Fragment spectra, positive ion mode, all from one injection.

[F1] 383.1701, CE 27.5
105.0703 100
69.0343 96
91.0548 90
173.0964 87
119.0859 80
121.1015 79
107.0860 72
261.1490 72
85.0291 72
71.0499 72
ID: The ion is C19H27O8+.
Fragment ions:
- 261.1490 C16H21O3+
- 173.0964 C12H13O+
- 121.1015 C9H13+
- 119.0859 C9H11+
- 107.0860 C8H11+
- 105.0703 C8H9+
- 91.0548 C7H7+
- 85.0291 C4H5O2+
- 71.0499 C4H7O+
- 69.0343 C4H5O+

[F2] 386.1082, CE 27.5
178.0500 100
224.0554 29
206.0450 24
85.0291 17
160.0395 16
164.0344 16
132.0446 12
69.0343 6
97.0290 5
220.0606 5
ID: The ion is C16H20NO10+.
Fragment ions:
- 224.0554 C10H10NO5+
- 220.0606 C11H10NO4+
- 206.0450 C10H8NO4+
- 178.0500 C9H8NO3+
- 164.0344 C8H6NO3+
- 160.0395 C9H6NO2+
- 132.0446 C8H6NO+
- 97.0290 C5H5O2+
- 85.0291 C4H5O2+
- 69.0343 C4H5O+

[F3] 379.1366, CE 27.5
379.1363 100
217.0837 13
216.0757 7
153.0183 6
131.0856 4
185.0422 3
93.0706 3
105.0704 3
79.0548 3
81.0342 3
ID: C17H24NaO8+; most likely C17H24O8 as [M+Na]+. No structure assigned.
Fragment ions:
- 379.1363 C17H24NaO8+ (precursor)
- 217.0837 C11H14NaO3+
- 216.0757 C11H13NaO3+•
- 185.0422 C6H10NaO5+
- 153.0183 C7H5O4+
- 131.0856 C10H11+
- 105.0704 C8H9+
- 93.0706 C7H9+
- 81.0342 C5H5O+
- 79.0548 C6H7+

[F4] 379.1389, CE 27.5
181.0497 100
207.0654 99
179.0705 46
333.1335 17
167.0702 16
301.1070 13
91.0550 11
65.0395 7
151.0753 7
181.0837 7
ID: C19H23O8+; most likely C19H22O8 as [M+H]+. No structure assigned.
Fragment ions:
- 333.1335 C18H21O6+ (loss of CH2O2)
- 301.1070 C17H17O5+ (loss of C2H6O3)
- 207.0654 C11H11O4+
- 181.0497 C9H9O4+
- 179.0705 C10H11O3+
- 167.0702 C9H11O3+
- 151.0753 C9H11O2+
- 91.0550 C7H7+
- 65.0395 C5H5+
Candidates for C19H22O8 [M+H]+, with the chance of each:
- 0.19 COc1cc(C(=O)C(CO)c2cc(OC)c(O)c(OC)c2)cc(OC)c1O
- 0.07 COc1cc(C(=O)C(CO)Oc2c(OC)cccc2OC)cc(OC)c1O
- 0.74 something else

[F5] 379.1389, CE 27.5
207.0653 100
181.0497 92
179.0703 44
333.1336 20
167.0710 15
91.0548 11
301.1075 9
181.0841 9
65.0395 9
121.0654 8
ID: C19H23O8+; most likely C19H22O8 as [M+H]+. No structure assigned.
Fragment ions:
- 333.1336 C18H21O6+ (loss of CH2O2)
- 301.1075 C17H17O5+ (loss of C2H6O3)
- 207.0653 C11H11O4+
- 181.0497 C9H9O4+
- 179.0703 C10H11O3+
- 167.0710 C9H11O3+
- 121.0654 C8H9O+
- 91.0548 C7H7+
- 65.0395 C5H5+
Candidates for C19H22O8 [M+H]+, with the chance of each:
- 0.18 COc1cc(C(=O)C(CO)c2cc(OC)c(O)c(OC)c2)cc(OC)c1O
- 0.07 COc1cc(C(=O)C(CO)Oc2c(OC)cccc2OC)cc(OC)c1O
- 0.75 something else

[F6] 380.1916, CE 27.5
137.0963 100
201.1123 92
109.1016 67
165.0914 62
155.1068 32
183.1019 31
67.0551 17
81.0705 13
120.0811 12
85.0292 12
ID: The ion is C16H30NO9+.
Fragment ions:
- 201.1123 C10H17O4+
- 183.1019 C10H15O3+
- 165.0914 C10H13O2+
- 155.1068 C9H15O2+
- 137.0963 C9H13O+
- 109.1016 C8H13+
- 85.0292 C4H5O2+
- 81.0705 C6H9+
- 67.0551 C5H7+

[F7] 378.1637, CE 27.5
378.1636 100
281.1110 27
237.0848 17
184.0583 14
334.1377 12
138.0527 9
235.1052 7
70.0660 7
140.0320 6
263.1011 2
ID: C16H25N3NaO6+; most likely C16H25N3O6 as [M+Na]+. No structure assigned.
Fragment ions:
- 378.1636 C16H25N3NaO6+ (precursor)
- 334.1377 C14H21N3NaO5+ (loss of C2H4O)
- 281.1110 C11H18N2NaO5+ (loss of C5H7NO)
- 263.1011 C11H16N2NaO4+
- 237.0848 C9H14N2NaO4+
- 235.1052 C10H16N2NaO3+
- 184.0583 C6H11NNaO4+
- 140.0320 C4H7NNaO3+
- 138.0527 C5H9NNaO2+
- 70.0660 C4H8N+
Candidates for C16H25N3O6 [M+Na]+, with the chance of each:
- 0.13 CC(=O)NC(C(=O)N1CCCC1C(=O)N1CCCC1C(=O)O)C(C)O (in silico)
- 0.87 something else

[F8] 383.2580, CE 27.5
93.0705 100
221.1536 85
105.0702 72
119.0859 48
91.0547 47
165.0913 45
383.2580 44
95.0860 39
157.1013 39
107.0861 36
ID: C25H35O3+; most likely C25H34O3 as [M+H]+. No structure assigned. Class: Prenol lipids.
Fragment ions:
- 383.2580 C25H35O3+ (precursor)
- 221.1536 C14H21O2+
- 165.0913 C10H13O2+
- 157.1013 C12H13+
- 119.0859 C9H11+
- 107.0861 C8H11+
- 105.0702 C8H9+
- 95.0860 C7H11+
- 93.0705 C7H9+
- 91.0547 C7H7+
Candidates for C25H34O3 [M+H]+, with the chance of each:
- 0.25 5,6-epoxy-3-hydroxy-5,6-dihydro-12'-apo-beta-caroten-12'-al, CC(C=O)=CC=CC=C(C)C=CC=C(C)C=CC12OC1(C)CC(O)CC2(C)C
- 0.04 CC(C=O)=CC=CC=C(C)C=CC=C(C)C=C=C1C(C)(C)CC(O)CC1(C)O
- 0.03 CC(C=CC=C(C)C=CC1=C(C)C(=O)C(O)CC1(C)C)=CC=CC=C(C)CO (in silico)
- 0.68 something else

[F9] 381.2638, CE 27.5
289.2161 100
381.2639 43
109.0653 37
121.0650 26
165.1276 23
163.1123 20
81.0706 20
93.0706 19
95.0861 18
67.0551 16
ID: The ion is C22H37O5+.
Fragment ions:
- 381.2639 C22H37O5+ (precursor)
- 289.2161 C19H29O2+ (loss of C3H8O3)
- 165.1276 C11H17O+
- 163.1123 C11H15O+
- 121.0650 C8H9O+
- 109.0653 C7H9O+
- 95.0861 C7H11+
- 93.0706 C7H9+
- 81.0706 C6H9+
- 67.0551 C5H7+

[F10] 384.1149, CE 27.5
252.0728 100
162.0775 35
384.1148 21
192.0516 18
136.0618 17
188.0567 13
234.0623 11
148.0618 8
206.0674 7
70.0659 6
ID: C14H17N5O8, seen as [M+H]+. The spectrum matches S-N6-succinyladenosine, O=C(O)CC(Nc1ncnc2c1ncn2C1OC(CO)C(O)C1O)C(=O)O (MSI level 2).
Fragment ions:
- 384.1148 C14H18N5O8+ (precursor)
- 252.0728 C9H10N5O4+
- 234.0623 C9H8N5O3+
- 206.0674 C8H8N5O2+
- 192.0516 C7H6N5O2+
- 188.0567 C8H6N5O+
- 162.0775 C7H8N5+
- 148.0618 C6H6N5+
- 136.0618 C5H6N5+ protonated adenine

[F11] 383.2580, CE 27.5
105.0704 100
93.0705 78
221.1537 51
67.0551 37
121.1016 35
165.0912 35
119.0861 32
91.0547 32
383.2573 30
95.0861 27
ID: C25H35O3+; most likely C25H34O3 as [M+H]+. No structure assigned.
Fragment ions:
- 383.2573 C25H35O3+ (precursor)
- 221.1537 C14H21O2+
- 165.0912 C10H13O2+
- 121.1016 C9H13+
- 119.0861 C9H11+
- 105.0704 C8H9+
- 95.0861 C7H11+
- 93.0705 C7H9+
- 91.0547 C7H7+
- 67.0551 C5H7+
Candidates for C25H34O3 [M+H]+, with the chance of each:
- 0.25 5,6-epoxy-3-hydroxy-5,6-dihydro-12'-apo-beta-caroten-12'-al, CC(C=O)=CC=CC=C(C)C=CC=C(C)C=CC12OC1(C)CC(O)CC2(C)C
- 0.04 CC(C=O)=CC=CC=C(C)C=CC=C(C)C=C=C1C(C)(C)CC(O)CC1(C)O
- 0.03 CC(C=CC=C(C)C=CC1=C(C)C(=O)C(O)CC1(C)C)=CC=CC=C(C)CO (in silico)
- 0.68 something else

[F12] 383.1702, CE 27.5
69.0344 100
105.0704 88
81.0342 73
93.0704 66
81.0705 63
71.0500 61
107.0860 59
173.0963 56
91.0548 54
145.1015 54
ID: The ion is C19H27O8+.
Fragment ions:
- 173.0963 C12H13O+
- 145.1015 C11H13+
- 107.0860 C8H11+
- 105.0704 C8H9+
- 93.0704 C7H9+
- 91.0548 C7H7+
- 81.0705 C6H9+
- 81.0342 C5H5O+
- 71.0500 C4H7O+
- 69.0344 C4H5O+

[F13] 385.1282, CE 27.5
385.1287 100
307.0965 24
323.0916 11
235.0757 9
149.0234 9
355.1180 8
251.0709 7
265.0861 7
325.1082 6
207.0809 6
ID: The ion is C21H21O7+.
Fragment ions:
- 385.1287 C21H21O7+ (precursor)
- 355.1180 C20H19O6+ (loss of CH2O)
- 325.1082 C19H17O5+ (loss of C2H4O2)
- 323.0916 C19H15O5+ (loss of C2H6O2)
- 307.0965 C19H15O4+ (loss of C2H6O3)
- 265.0861 C17H13O3+
- 251.0709 C16H11O3+
- 235.0757 C16H11O2+
- 207.0809 C15H11O+
- 149.0234 C8H5O3+

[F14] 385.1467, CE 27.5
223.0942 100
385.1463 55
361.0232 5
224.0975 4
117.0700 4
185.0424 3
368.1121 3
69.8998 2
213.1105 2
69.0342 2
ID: C16H26NaO9+; most likely C16H26O9 as [M+Na]+. No structure assigned.
Fragment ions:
- 385.1463 C16H26NaO9+ (precursor)
- 223.0942 C10H16NaO4+

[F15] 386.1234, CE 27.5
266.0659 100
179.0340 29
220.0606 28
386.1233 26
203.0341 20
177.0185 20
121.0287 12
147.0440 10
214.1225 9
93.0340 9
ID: The ion is C20H20NO7+.
Fragment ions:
- 386.1233 C20H20NO7+ (precursor)
- 266.0659 C12H12NO6+
- 220.0606 C11H10NO4+
- 214.1225 C14H16NO+
- 203.0341 C11H7O4+
- 179.0340 C9H7O4+
- 177.0185 C9H5O4+
- 147.0440 C9H7O2+
- 121.0287 C7H5O2+
- 93.0340 C6H5O+

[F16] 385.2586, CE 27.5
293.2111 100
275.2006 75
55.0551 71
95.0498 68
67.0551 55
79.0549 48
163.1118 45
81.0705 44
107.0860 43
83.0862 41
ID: The ion is C21H37O6+.
Fragment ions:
- 293.2111 C18H29O3+ (loss of C3H8O3)
- 275.2006 C18H27O2+
- 163.1118 C11H15O+
- 107.0860 C8H11+
- 95.0498 C6H7O+
- 83.0862 C6H11+
- 81.0705 C6H9+
- 79.0549 C6H7+
- 67.0551 C5H7+
- 55.0551 C4H7+

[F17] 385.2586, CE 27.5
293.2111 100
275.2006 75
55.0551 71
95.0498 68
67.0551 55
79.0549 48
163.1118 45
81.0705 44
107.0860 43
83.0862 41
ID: The ion is C21H37O6+.
Fragment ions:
- 293.2111 C18H29O3+ (loss of C3H8O3)
- 275.2006 C18H27O2+
- 163.1118 C11H15O+
- 107.0860 C8H11+
- 95.0498 C6H7O+
- 83.0862 C6H11+
- 81.0705 C6H9+
- 79.0549 C6H7+
- 67.0551 C5H7+
- 55.0551 C4H7+

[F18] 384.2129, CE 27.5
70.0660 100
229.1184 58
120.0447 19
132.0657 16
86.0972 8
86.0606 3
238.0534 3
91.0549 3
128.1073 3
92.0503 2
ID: C18H30N3O6+; most likely C18H29N3O6 as [M+H]+. No structure assigned. Class: Carboxylic acids and derivatives.
Fragment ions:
- 229.1184 C10H17N2O4+
- 132.0657 C5H10NO3+
- 120.0447 C7H6NO+
- 86.0972 C5H12N+
- 70.0660 C4H8N+

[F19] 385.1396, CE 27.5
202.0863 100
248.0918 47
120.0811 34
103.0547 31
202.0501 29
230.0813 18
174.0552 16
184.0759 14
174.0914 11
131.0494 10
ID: C20H21N2O6+; most likely C20H20N2O6 as [M+H]+. No structure assigned. Class: Carboxylic acids and derivatives.
Fragment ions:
- 248.0918 C13H14NO4+
- 230.0813 C13H12NO3+
- 202.0863 C12H12NO2+
- 202.0501 C11H8NO3+
- 184.0759 C12H10NO+
- 174.0914 C11H12NO+
- 174.0552 C10H8NO2+
- 131.0494 C9H7O+
- 120.0811 C8H10N+
- 103.0547 C8H7+

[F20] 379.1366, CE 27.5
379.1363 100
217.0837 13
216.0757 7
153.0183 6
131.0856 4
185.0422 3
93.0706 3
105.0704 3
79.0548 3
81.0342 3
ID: C17H24NaO8+; most likely C17H24O8 as [M+Na]+. No structure assigned.
Fragment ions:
- 379.1363 C17H24NaO8+ (precursor)
- 217.0837 C11H14NaO3+
- 216.0757 C11H13NaO3+•
- 185.0422 C6H10NaO5+
- 153.0183 C7H5O4+
- 131.0856 C10H11+
- 105.0704 C8H9+
- 93.0706 C7H9+
- 81.0342 C5H5O+
- 79.0548 C6H7+

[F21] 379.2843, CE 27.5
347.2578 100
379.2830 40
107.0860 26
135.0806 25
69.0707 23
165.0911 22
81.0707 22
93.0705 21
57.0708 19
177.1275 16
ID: The ion is C23H39O4+.
Fragment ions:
- 379.2830 C23H39O4+ (precursor)
- 347.2578 C22H35O3+ (loss of CH4O)
- 177.1275 C12H17O+
- 165.0911 C10H13O2+
- 135.0806 C9H11O+
- 107.0860 C8H11+
- 93.0705 C7H9+
- 81.0707 C6H9+
- 69.0707 C5H9+
- 57.0708 C4H9+

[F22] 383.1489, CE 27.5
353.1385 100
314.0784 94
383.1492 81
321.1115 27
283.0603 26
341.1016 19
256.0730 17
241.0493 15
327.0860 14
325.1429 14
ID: Level 3: related to the [M+H-H2O]+ ion of Gomisin O, COc1cc2c(c(OC)c1OC)-c1c(cc3c(c1OC)OCO3)CC(C)C(C)C2O, with -CH4 (-16.0313 Da). That gives C22H23O6+. The formula is firmer than the structure.
Fragment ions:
- 383.1492 C22H23O6+ (precursor)
- 353.1385 C21H21O5+ (loss of CH2O)
- 341.1016 C19H17O6+ (loss of C3H6)
- 327.0860 C18H15O6+ (loss of C4H8)
- 325.1429 C20H21O4+ (loss of C2H2O2)
- 314.0784 C17H14O6+•
- 283.0603 C16H11O5+
- 256.0730 C15H12O4+•
- 241.0493 C14H9O4+

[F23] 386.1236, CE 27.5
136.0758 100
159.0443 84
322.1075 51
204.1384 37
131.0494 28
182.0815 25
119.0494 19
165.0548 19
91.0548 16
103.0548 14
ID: C20H20NO7+; most likely C20H19NO7 as [M+H]+. No structure assigned.
Fragment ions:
- 322.1075 C19H16NO4+ (loss of CH2O2 + H2O)
- 182.0815 C9H12NO3+
- 165.0548 C9H9O3+
- 159.0443 C10H7O2+
- 136.0758 C8H10NO+
- 131.0494 C9H7O+
- 119.0494 C8H7O+
- 103.0548 C8H7+
- 91.0548 C7H7+

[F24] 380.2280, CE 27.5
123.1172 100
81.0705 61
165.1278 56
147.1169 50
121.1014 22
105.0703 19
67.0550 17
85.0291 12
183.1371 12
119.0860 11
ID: C17H34NO8+; most likely C17H30O8 as [M+NH4]+. No structure assigned.
Fragment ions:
- 165.1278 C11H17O+
- 147.1169 C11H15+
- 123.1172 C9H15+
- 121.1014 C9H13+
- 119.0860 C9H11+
- 105.0703 C8H9+
- 85.0291 C4H5O2+
- 81.0705 C6H9+
- 67.0550 C5H7+
Candidates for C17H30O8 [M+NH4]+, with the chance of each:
- 0.06 CC(CCCCCC1CCC(=O)O1)OC1OC(CO)C(O)C(O)C1O (in silico)
- 0.04 CCC(CCCC1CC1CC(=O)O)OC1OC(CO)C(O)C(O)C1O
- 0.90 something else

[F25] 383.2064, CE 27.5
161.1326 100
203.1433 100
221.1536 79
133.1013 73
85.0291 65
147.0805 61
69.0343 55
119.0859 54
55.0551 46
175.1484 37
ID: C20H31O7+; most likely C20H30O7 as [M+H]+. No structure assigned.
Fragment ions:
- 221.1536 C14H21O2+
- 203.1433 C14H19O+
- 175.1484 C13H19+
- 161.1326 C12H17+
- 147.0805 C10H11O+
- 133.1013 C10H13+
- 119.0859 C9H11+
- 85.0291 C4H5O2+
- 69.0343 C4H5O+
- 55.0551 C4H7+
Candidates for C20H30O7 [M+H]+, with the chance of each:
- 0.26 CC1(C)CC2C3=CC(=O)CC3(C)C(OC3OC(CO)C(O)C(O)C3O)C2C1
- 0.14 C=C(C)C1C=C2C(=CC(OC3OC(CO)C(O)C(O)C3O)C(O)C2C)CC1
- 0.60 something else

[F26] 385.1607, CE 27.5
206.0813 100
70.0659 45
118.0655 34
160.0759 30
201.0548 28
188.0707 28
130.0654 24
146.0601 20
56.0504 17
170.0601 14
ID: C17H25N2O8+; most likely C17H21NO8 as [M+NH4]+. No structure assigned.
Fragment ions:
- 206.0813 C11H12NO3+
- 201.0548 C12H9O3+
- 188.0707 C11H10NO2+
- 170.0601 C11H8NO+
- 160.0759 C10H10NO+
- 146.0601 C9H8NO+
- 130.0654 C9H8N+
- 118.0655 C8H8N+
- 70.0659 C4H8N+
- 56.0504 C3H6N+
Candidates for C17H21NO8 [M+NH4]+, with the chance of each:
- 0.14 O=C(O)C(Cc1c[nH]c2ccccc12)OC1OC(CO)C(O)C(O)C1O (in silico)
- 0.03 O=C(OC1OC(CO)C(O)C(O)C1O)C(O)Cc1cc2ccccc2[nH]1
- 0.83 something else

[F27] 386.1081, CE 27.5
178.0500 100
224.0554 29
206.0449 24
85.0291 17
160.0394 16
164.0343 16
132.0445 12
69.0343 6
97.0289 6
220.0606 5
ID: C16H20NO10+; most likely C16H19NO10 as [M+H]+. No structure assigned.
Fragment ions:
- 224.0554 C10H10NO5+
- 220.0606 C11H10NO4+
- 206.0449 C10H8NO4+
- 178.0500 C9H8NO3+
- 164.0343 C8H6NO3+
- 160.0394 C9H6NO2+
- 132.0445 C8H6NO+
- 97.0289 C5H5O2+
- 85.0291 C4H5O2+
- 69.0343 C4H5O+

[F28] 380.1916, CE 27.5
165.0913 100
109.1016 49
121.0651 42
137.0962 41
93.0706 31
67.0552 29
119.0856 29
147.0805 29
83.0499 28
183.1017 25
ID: C16H30NO9+; most likely C16H26O9 as [M+NH4]+. No structure assigned.
Fragment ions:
- 183.1017 C10H15O3+
- 165.0913 C10H13O2+
- 147.0805 C10H11O+
- 137.0962 C9H13O+
- 121.0651 C8H9O+
- 119.0856 C9H11+
- 109.1016 C8H13+
- 93.0706 C7H9+
- 83.0499 C5H7O+
- 67.0552 C5H7+

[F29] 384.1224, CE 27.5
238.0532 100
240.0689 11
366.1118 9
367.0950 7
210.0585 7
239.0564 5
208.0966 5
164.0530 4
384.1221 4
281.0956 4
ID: C16H22N3O6S+; most likely C16H21N3O6S as [M+H]+. No structure assigned.
Fragment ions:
- 384.1221 C16H22N3O6S+ (precursor)
- 366.1118 C16H20N3O5S+ (loss of H2O)
- 240.0689 C11H14NO3S+
- 238.0532 C11H12NO3S+
- 210.0585 C10H12NO2S+
- 208.0966 C11H14NO3+
- 164.0530 C9H10NS+

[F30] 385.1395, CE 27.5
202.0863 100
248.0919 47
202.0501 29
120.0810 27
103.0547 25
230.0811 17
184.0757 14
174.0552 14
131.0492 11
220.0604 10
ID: C20H21N2O6+; most likely C20H20N2O6 as [M+H]+. No structure assigned.
Fragment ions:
- 248.0919 C13H14NO4+
- 230.0811 C13H12NO3+
- 220.0604 C11H10NO4+
- 202.0863 C12H12NO2+
- 202.0501 C11H8NO3+
- 184.0757 C12H10NO+
- 174.0552 C10H8NO2+
- 131.0492 C9H7O+
- 120.0810 C8H10N+
- 103.0547 C8H7+

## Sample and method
Organism listed for the study: Persicaria chinensis
Acquired on: Q Exactive
Title: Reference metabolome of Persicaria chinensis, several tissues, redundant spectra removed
